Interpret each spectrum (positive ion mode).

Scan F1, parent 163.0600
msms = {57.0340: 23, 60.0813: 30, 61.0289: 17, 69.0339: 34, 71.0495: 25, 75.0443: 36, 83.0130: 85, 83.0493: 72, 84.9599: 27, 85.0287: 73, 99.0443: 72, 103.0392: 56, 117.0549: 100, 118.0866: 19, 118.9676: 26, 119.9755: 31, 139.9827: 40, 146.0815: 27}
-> The ion is C6H11O5+. Estimated probability 0.99. Retention 1.4 min.
Assigned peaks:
57.0340 C3H5O+ loss of C3H6O4
61.0289 C2H5O2+ loss of C4H6O3
69.0339 C4H5O+ loss of C2H6O4
71.0495 C4H7O+ loss of C2H4O4
75.0443 C3H7O2+ loss of C3H4O3
83.0130 C4H3O2+ loss of C2H8O3
83.0493 C5H7O+ loss of CH4O4
85.0287 C4H5O2+ loss of C2H6O3
99.0443 C5H7O2+ loss of CH2O2 + H2O
103.0392 C4H7O3+ loss of C2H4O2
117.0549 C5H9O3+ loss of CH2O2

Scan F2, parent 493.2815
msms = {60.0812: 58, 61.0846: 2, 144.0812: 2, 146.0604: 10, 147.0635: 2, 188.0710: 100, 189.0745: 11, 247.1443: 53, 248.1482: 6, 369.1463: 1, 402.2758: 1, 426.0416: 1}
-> The ion is C28H37N4O4+. Estimated probability 0.97. Retention 1.4 min.
Assigned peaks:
60.0812 C3H10N+
146.0604 C9H8NO+
188.0710 C11H10NO2+
247.1443 C14H19N2O2+

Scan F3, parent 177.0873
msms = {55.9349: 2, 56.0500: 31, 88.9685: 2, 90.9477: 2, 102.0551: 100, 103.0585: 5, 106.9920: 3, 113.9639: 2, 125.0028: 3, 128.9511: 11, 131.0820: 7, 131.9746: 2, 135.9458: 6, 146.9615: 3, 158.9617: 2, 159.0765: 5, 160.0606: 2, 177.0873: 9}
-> The ion is C6H13N2O4+. Another ion of the same compound would help confirm this. Estimated probability 0.94. Retention 1.7 min.
Assigned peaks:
56.0500 C3H6N+ loss of C3H7NO4
102.0551 C4H8NO2+ loss of C2H5NO2
131.0820 C5H11N2O2+ loss of CH2O2
159.0765 C6H11N2O3+ loss of H2O
177.0873 precursor

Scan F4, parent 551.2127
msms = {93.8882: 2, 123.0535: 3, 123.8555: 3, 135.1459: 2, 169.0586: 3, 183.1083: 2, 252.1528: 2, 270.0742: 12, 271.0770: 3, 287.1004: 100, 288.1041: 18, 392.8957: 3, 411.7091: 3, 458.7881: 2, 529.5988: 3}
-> The ion is C26H32N4NaO8+. Estimated probability 0.99. Retention 1.9 min.
Assigned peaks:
270.0742 C13H13NNaO4+
287.1004 C13H16N2NaO4+

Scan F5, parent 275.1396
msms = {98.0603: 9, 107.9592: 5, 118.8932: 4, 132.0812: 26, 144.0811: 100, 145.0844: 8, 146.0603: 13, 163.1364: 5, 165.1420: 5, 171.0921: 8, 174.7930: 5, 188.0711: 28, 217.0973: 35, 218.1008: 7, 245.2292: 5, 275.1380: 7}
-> C15H19N2O3+; most likely C15H18N2O3 as [M+H]+. No structure assigned. Estimated probability 0.97. Retention 2.0 min.
Chance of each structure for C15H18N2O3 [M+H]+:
21% CC(=O)CCNC(Cc1c[nH]c2ccccc12)C(=O)O (in silico)
79% not listed
Assigned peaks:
98.0603 C5H8NO+ loss of C10H11NO2
132.0812 C9H10N+ loss of C6H9NO3
144.0811 C10H10N+ loss of C5H9NO3
146.0603 C9H8NO+ loss of C6H11NO2
171.0921 C11H11N2+ loss of C4H8O3
188.0711 C11H10NO2+ loss of C4H9NO
217.0973 C12H13N2O2+ loss of C3H6O
275.1380 precursor

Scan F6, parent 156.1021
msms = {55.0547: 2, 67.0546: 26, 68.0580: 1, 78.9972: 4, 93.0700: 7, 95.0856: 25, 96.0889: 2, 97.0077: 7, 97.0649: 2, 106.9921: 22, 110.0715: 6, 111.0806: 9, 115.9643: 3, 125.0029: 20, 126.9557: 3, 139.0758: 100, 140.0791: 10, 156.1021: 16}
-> The ion is C8H14NO2+. Estimated probability 0.98. Retention 2.1 min.
Assigned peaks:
67.0546 C5H7+ loss of C3H7NO2
93.0700 C7H9+ loss of CH5NO2
95.0856 C7H11+ loss of CH3NO2
111.0806 C7H11O+ loss of CH3NO
139.0758 C8H11O2+ loss of NH3
156.1021 precursor

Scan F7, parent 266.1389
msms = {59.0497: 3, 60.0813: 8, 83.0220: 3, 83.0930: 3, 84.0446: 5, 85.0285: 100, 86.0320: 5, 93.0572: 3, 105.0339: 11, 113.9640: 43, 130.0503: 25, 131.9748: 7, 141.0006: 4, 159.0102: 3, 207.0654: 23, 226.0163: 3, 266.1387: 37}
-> The ion is C14H20NO4+. Estimated probability 0.99. Retention 2.1 min.
Assigned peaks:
60.0813 C3H10N+
84.0446 C4H6NO+ loss of C10H14O3
85.0285 C4H5O2+ loss of C10H15NO2
105.0339 C7H5O+ loss of C7H15NO3
130.0503 C5H8NO3+ loss of C9H12O
207.0654 C11H11O4+ loss of C3H9N
266.1387 precursor

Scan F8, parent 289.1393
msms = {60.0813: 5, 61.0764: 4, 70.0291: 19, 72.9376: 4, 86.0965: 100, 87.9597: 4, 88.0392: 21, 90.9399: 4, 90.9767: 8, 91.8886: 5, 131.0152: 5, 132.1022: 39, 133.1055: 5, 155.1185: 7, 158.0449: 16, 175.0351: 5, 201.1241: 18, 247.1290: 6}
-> C12H21N2O6+; most likely C12H20N2O6 as [M+H]+. No structure assigned. Estimated probability 0.97. Retention 2.2 min.
Assigned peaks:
60.0813 C3H10N+
61.0764 C2H9N2+
70.0291 C3H4NO+
86.0965 C5H12N+
88.0392 C3H6NO2+
132.1022 C6H14NO2+ loss of C6H7NO4
155.1185 C8H15N2O+ loss of C4H6O5
158.0449 C6H8NO4+ loss of C6H13NO2
175.0351 C5H7N2O5+ loss of C7H14O
201.1241 C9H17N2O3+ loss of C3H4O3
247.1290 C10H19N2O5+ loss of C2H2O

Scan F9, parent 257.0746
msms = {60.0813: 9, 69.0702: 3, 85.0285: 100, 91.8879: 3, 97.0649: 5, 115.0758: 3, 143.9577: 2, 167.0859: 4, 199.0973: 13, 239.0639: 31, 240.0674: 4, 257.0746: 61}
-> Best ion formula, uncertain: C8H14N2NaO6+. Possibly formed in the source. Estimated probability 0.90. Retention 2.2 min.
Assigned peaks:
60.0813 C3H10N+ loss of C5H4NNaO6
85.0285 C4H5O2+ loss of C4H9N2NaO4
97.0649 C6H9O+ loss of C2H5N2NaO5
239.0639 C8H12N2NaO5+ loss of H2O
257.0746 precursor

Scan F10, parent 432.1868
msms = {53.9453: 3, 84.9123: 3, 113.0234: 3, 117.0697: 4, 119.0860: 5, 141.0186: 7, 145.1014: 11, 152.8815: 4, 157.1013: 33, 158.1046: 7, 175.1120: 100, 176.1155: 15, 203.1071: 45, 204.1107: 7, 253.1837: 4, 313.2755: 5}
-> C19H30NO10+; most likely C19H26O10 as [M+NH4]+. No structure assigned. Estimated probability 0.93. Retention 2.4 min.
Assigned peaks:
119.0860 C9H11+
141.0186 C6H5O4+
145.1014 C11H13+
157.1013 C12H13+
175.1120 C12H15O+
203.1071 C13H15O2+

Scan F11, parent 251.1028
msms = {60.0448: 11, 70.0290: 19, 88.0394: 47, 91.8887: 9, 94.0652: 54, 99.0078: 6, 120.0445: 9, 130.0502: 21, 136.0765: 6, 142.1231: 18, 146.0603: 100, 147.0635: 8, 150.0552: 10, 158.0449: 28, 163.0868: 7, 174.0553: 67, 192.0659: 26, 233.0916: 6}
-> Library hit: CC(=O)NC(CC(=O)c1ccccc1N)C(=O)O; C12H14N2O4; [M+H]+. Retention 2.5 min.
Assigned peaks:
60.0448 C2H6NO+ loss of C10H9NO3
70.0290 C3H4NO+ loss of C9H11NO3
88.0394 C3H6NO2+ loss of C9H9NO2
94.0652 C6H8N+ loss of C6H7NO4
99.0078 C4H3O3+ loss of C8H12N2O
120.0445 C7H6NO+ loss of C5H9NO3
130.0502 C5H8NO3+ loss of C7H7NO
136.0765 C8H10NO+ loss of C4H5NO3
146.0603 C9H8NO+ loss of C3H7NO3
150.0552 C8H8NO2+ loss of C4H7NO2
158.0449 C6H8NO4+ loss of C6H7N
163.0868 C9H11N2O+ loss of C3H4O3
174.0553 C10H8NO2+ loss of C2H7NO2
192.0659 C10H10NO3+ loss of C2H5NO
233.0916 C12H13N2O3+ loss of H2O

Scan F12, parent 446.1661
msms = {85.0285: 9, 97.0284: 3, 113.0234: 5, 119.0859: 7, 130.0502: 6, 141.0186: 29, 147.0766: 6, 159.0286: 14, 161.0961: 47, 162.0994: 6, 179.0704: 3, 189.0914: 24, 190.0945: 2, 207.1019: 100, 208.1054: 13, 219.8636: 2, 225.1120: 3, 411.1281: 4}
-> C19H28NO11+; most likely C19H24O11 as [M+NH4]+. No structure assigned. Estimated probability 0.93. Retention 2.8 min.
Assigned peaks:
85.0285 C4H5O2+
113.0234 C5H5O3+
119.0859 C9H11+
141.0186 C6H5O4+
159.0286 C6H7O5+
161.0961 C11H13O+
189.0914 C12H13O2+
207.1019 C12H15O3+
411.1281 C19H23O10+ loss of H2O + NH3

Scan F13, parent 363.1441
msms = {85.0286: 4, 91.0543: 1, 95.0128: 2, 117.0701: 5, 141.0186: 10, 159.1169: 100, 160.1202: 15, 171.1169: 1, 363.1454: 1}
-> The ion is C19H23O7+. Estimated probability 0.98. Retention 3.0 min.
Assigned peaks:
117.0701 C9H9+
141.0186 C6H5O4+
159.1169 C12H15+
363.1454 precursor

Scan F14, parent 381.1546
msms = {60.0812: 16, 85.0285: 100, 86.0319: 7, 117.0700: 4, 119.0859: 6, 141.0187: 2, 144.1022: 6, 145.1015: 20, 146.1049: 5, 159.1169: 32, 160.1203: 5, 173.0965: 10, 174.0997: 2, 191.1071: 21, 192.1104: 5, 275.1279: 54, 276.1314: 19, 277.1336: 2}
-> The ion is C19H25O8+. Another ion of the same compound would help confirm this. Estimated probability 0.96. Retention 3.0 min.
Assigned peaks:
85.0285 C4H5O2+
119.0859 C9H11+
145.1015 C11H13+
159.1169 C12H15+
173.0965 C12H13O+
191.1071 C12H15O2+ loss of C7H10O6
275.1279 C16H19O4+ loss of C3H6O4

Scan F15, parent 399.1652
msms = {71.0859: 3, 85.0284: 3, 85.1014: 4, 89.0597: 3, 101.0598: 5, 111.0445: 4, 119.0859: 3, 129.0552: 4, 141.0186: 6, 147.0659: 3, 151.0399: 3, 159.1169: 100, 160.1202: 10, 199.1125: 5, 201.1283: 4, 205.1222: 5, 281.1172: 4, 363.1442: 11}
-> C19H27O9+; most likely C19H26O9 as [M+H]+. No structure assigned. Estimated probability 0.94. Retention 3.0 min.
Assigned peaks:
85.1014 C6H13+
101.0598 C5H9O2+
129.0552 C6H9O3+
141.0186 C6H5O4+
159.1169 C12H15+
199.1125 C14H15O+
205.1222 C13H17O2+ loss of C6H10O7
363.1442 C19H23O7+ loss of 2 H2O

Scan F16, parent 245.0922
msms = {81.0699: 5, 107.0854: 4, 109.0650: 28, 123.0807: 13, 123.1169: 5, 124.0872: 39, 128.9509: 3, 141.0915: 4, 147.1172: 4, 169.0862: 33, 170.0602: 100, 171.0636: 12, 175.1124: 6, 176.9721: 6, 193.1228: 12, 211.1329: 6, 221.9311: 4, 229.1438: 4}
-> C13H13N2O3+; most likely C13H12N2O3 as [M+H]+. No structure assigned. Estimated probability 0.96. Retention 3.0 min.
Chance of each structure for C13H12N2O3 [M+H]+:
18% Indolyl-3-acryloylglycine, O=C(O)CNC(=O)C=Cc1c[nH]c2ccccc12
17% 2-[3-(1H-indol-2-yl)prop-2-enoylamino]acetic acid, O=C(O)CNC(=O)C=Cc1cc2ccccc2[nH]1
65% not listed
Assigned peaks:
81.0699 C6H9+ loss of C7H4N2O3
109.0650 C7H9O+ loss of C6H4N2O2
170.0602 C11H8NO+ loss of C2H5NO2

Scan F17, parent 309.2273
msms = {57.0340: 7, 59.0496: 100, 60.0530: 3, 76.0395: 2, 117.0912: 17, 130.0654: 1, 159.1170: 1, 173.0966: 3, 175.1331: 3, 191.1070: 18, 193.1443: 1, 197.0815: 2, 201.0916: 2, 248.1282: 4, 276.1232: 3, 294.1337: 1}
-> C15H33O6+; most likely C15H32O6 as [M+H]+. No structure assigned. Estimated probability 0.97. Retention 3.0 min.
Chance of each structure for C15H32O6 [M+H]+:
28% PPG (5), CC(O)COC(C)COC(C)COC(C)COC(C)CO
8% CC(O)COCC(C)OC(C)COCC(C)OC(C)CO
4% CC(O)COC(C)COCC(C)OCC(C)OCC(C)O
3% OCCCOCCCOCCCOCCCOCCCO
57% not listed
Assigned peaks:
57.0340 C3H5O+
59.0496 C3H7O+
117.0912 C6H13O2+ loss of C9H20O4

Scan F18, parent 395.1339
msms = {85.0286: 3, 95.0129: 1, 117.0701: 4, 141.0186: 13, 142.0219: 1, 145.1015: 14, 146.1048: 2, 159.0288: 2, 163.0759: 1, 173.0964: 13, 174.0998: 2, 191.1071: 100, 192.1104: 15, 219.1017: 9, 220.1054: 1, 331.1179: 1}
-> The ion is C19H23O9+. Estimated probability 0.92. Retention 3.1 min.
Chance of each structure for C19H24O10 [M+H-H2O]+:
30% CC(Cc1ccc(C(C)C(=O)OC2OC(C(=O)O)C(O)C(O)C2O)cc1)C(=O)O
70% not listed
Assigned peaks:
141.0186 C6H5O4+
145.1015 C11H13+
173.0964 C12H13O+
191.1071 C12H15O2+
219.1017 C13H15O3+ loss of C6H8O6

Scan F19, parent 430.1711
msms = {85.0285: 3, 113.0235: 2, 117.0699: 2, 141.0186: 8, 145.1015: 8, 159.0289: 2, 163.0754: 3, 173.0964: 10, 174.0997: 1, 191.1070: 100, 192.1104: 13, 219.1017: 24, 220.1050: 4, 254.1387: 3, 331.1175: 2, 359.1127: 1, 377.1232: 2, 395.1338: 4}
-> C19H28NO10+; most likely C19H24O10 as [M+NH4]+. No structure assigned. Estimated probability 0.97. Retention 3.1 min.
Chance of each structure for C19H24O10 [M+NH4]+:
14% CC(Cc1ccc(C(C)C(=O)OC2OC(C(=O)O)C(O)C(O)C2O)cc1)C(=O)O
4% CC(Cc1ccc(C(C)C(=O)O)cc1)C(=O)OC1OC(C(=O)O)C(O)C(O)C1O (in silico)
82% not listed
Assigned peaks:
141.0186 C6H5O4+
145.1015 C11H13+
173.0964 C12H13O+
191.1070 C12H15O2+
219.1017 C13H15O3+
395.1338 C19H23O9+ loss of H2O + NH3

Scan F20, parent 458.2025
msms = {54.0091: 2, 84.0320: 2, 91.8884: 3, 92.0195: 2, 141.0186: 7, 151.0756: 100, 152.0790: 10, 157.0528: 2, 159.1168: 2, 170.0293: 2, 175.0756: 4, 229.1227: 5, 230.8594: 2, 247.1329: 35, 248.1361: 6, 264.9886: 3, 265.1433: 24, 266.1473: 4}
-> C21H32NO10+; most likely C21H28O10 as [M+NH4]+. No structure assigned. Estimated probability 0.98. Retention 3.2 min.
Chance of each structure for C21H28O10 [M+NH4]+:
45% gamma-CEHC glucuronide, Cc1c(OC2OC(C(=O)O)C(O)C(O)C2O)cc2c(c1C)OC(C)(CCC(=O)O)CC2
55% not listed
Assigned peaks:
141.0186 C6H5O4+
151.0756 C9H11O2+
175.0756 C11H11O2+
229.1227 C15H17O2+
247.1329 C15H19O3+
265.1433 C15H21O4+ loss of C6H11NO6

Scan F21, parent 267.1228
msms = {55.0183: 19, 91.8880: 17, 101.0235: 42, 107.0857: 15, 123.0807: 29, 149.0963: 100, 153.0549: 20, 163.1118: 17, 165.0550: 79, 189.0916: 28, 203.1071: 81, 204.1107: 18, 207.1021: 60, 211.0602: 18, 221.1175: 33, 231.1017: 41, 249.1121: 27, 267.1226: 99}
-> Best ion formula, uncertain: C14H19O5+. Estimated probability 0.79. Retention 3.2 min.
Assigned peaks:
55.0183 C3H3O+
101.0235 C4H5O3+ loss of C10H14O2
107.0857 C8H11+ loss of C6H8O5
123.0807 C8H11O+ loss of C6H8O4
149.0963 C10H13O+ loss of C4H6O4
153.0549 C8H9O3+ loss of C6H10O2
163.1118 C11H15O+ loss of C3H4O4
165.0550 C9H9O3+ loss of C5H10O2
189.0916 C12H13O2+ loss of C2H6O3
203.1071 C13H15O2+ loss of CH2O2 + H2O
207.1021 C12H15O3+ loss of C2H4O2
211.0602 C10H11O5+ loss of C4H8
221.1175 C13H17O3+ loss of CH2O2
231.1017 C14H15O3+ loss of 2 H2O
249.1121 C14H17O4+ loss of H2O
267.1226 precursor

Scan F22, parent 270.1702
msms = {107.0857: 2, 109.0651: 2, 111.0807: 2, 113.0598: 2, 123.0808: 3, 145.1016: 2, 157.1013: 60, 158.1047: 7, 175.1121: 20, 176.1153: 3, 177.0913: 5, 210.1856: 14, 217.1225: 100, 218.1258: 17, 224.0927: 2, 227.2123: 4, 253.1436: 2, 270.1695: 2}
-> C14H24NO4+; most likely C14H20O4 as [M+NH4]+. No structure assigned. Estimated probability 0.99. Retention 3.3 min.
Assigned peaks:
157.1013 C12H13+ loss of C2H11NO4
175.1121 C12H15O+ loss of C2H9NO3
177.0913 C11H13O2+ loss of C3H11NO2
217.1225 C14H17O2+ loss of 2 H2O + NH3
270.1695 precursor

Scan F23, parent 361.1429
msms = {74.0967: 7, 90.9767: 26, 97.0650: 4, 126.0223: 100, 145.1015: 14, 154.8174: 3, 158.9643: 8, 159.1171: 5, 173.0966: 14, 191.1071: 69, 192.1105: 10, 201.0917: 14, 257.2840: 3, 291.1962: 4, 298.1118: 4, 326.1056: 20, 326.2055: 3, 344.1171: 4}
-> C15H25N2O6S+; most likely C15H21NO6S as [M+NH4]+. No structure assigned. Estimated probability 0.98. Retention 3.3 min.
Assigned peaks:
74.0967 C4H12N+
126.0223 C2H8NO3S+
145.1015 C11H13+
159.1171 C12H15+
173.0966 C12H13O+ loss of C3H12N2O5S
191.1071 C12H15O2+ loss of C3H10N2O4S
201.0917 C13H13O2+ loss of C2H12N2O4S
298.1118 C14H20NO4S+ loss of CH5NO2
326.1056 C15H20NO5S+ loss of H2O + NH3
344.1171 C15H22NO6S+ loss of NH3

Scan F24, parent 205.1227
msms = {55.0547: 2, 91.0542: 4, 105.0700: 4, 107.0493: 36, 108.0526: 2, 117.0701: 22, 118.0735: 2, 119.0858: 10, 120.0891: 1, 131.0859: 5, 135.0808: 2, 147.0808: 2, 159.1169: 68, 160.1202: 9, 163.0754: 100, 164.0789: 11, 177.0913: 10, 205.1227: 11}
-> The ion is C13H17O2+. Estimated probability 1.00. Retention 3.3 min.
Assigned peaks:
91.0542 C7H7+ loss of C6H10O2
105.0700 C8H9+ loss of C5H8O2
107.0493 C7H7O+ loss of C6H10O
117.0701 C9H9+ loss of C4H8O2
119.0858 C9H11+ loss of C4H6O2
131.0859 C10H11+ loss of C3H6O2
159.1169 C12H15+ loss of CH2O2
163.0754 C10H11O2+ loss of C3H6
177.0913 C11H13O2+ loss of C2H4
205.1227 precursor

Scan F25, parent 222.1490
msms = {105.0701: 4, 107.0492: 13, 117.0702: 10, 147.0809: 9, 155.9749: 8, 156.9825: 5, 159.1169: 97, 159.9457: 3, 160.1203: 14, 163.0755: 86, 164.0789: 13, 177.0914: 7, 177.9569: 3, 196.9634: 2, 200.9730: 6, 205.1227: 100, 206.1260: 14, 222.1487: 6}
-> The ion is C13H20NO2+. Class: Phenylpropanoic acids. Estimated probability 1.00. Retention 3.4 min.
Assigned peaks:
107.0492 C7H7O+ loss of C6H13NO
117.0702 C9H9+ loss of C4H11NO2
147.0809 C10H11O+ loss of C3H9NO
159.1169 C12H15+ loss of CH5NO2
163.0755 C10H11O2+ loss of C3H9N
177.0914 C11H13O2+ loss of C2H7N
205.1227 C13H17O2+ loss of NH3
222.1487 precursor

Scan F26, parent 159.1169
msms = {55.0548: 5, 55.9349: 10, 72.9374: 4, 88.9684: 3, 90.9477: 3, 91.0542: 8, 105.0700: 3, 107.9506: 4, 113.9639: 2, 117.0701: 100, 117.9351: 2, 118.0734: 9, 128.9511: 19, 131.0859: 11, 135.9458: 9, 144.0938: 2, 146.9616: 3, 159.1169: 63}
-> The ion is C12H15+. Possibly formed in the source. Estimated probability 0.96. Retention 3.4 min.
Assigned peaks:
55.0548 C4H7+ loss of C8H8
91.0542 C7H7+ loss of C5H8
117.0701 C9H9+ loss of C3H6
131.0859 C10H11+ loss of C2H4
159.1169 precursor

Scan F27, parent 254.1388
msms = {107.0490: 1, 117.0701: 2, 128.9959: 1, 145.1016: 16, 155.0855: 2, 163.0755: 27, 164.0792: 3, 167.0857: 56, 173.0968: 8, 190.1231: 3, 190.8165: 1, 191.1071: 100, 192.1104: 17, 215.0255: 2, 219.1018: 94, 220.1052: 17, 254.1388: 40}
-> [M+NH4]+ of C13H16O4: Ibuprofen carboxy acid, CC(Cc1ccc(C(C)C(=O)O)cc1)C(=O)O. Estimated probability 0.92. Retention 3.5 min.
Chance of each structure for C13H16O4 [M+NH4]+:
92% Ibuprofen carboxy acid, CC(Cc1ccc(C(C)C(=O)O)cc1)C(=O)O
8% not listed
Assigned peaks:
145.1016 C11H13+ loss of C2H7NO4
163.0755 C10H11O2+ loss of C3H9NO2
173.0968 C12H13O+ loss of CH7NO3
191.1071 C12H15O2+ loss of CH5NO2
219.1018 C13H15O3+ loss of H2O + NH3
254.1388 precursor

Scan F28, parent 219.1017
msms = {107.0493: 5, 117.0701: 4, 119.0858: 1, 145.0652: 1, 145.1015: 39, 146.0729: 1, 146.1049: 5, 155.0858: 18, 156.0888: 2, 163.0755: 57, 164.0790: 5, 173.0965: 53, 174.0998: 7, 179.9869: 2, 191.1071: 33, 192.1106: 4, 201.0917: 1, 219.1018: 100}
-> The ion is C13H15O3+. Class: Phenylpropanoic acids. Estimated probability 1.00. Retention 3.5 min.
Assigned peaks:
107.0493 C7H7O+ loss of C6H8O2
117.0701 C9H9+ loss of C4H6O3
145.1015 C11H13+ loss of C2H2O3
155.0858 C12H11+ loss of CH2O2 + H2O
163.0755 C10H11O2+ loss of C3H4O
173.0965 C12H13O+ loss of CH2O2
191.1071 C12H15O2+ loss of CO
219.1018 precursor

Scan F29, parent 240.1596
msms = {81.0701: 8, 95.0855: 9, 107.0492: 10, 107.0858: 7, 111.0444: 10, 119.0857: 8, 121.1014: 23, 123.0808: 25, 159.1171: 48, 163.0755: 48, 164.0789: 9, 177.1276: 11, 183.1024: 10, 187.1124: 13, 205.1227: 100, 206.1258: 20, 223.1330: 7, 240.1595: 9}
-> The ion is C13H22NO3+. Estimated probability 1.00. Retention 3.5 min.
Assigned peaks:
81.0701 C6H9+ loss of C7H13NO3
95.0855 C7H11+ loss of C6H11NO3
107.0492 C7H7O+ loss of C6H15NO2
107.0858 C8H11+ loss of C5H11NO3
111.0444 C6H7O2+ loss of C7H15NO
119.0857 C9H11+ loss of C4H11NO3
121.1014 C9H13+ loss of C4H9NO3
123.0808 C8H11O+ loss of C5H11NO2
159.1171 C12H15+ loss of CH7NO3
163.0755 C10H11O2+ loss of C3H11NO
177.1276 C12H17O+ loss of CH5NO2
183.1024 C10H15O3+ loss of C3H7N
187.1124 C13H15O+ loss of 2 H2O + NH3
205.1227 C13H17O2+ loss of H2O + NH3
223.1330 C13H19O3+ loss of NH3
240.1595 precursor

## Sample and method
Organism or sample type: Homo sapiens
MS platform: Q Exactive
Study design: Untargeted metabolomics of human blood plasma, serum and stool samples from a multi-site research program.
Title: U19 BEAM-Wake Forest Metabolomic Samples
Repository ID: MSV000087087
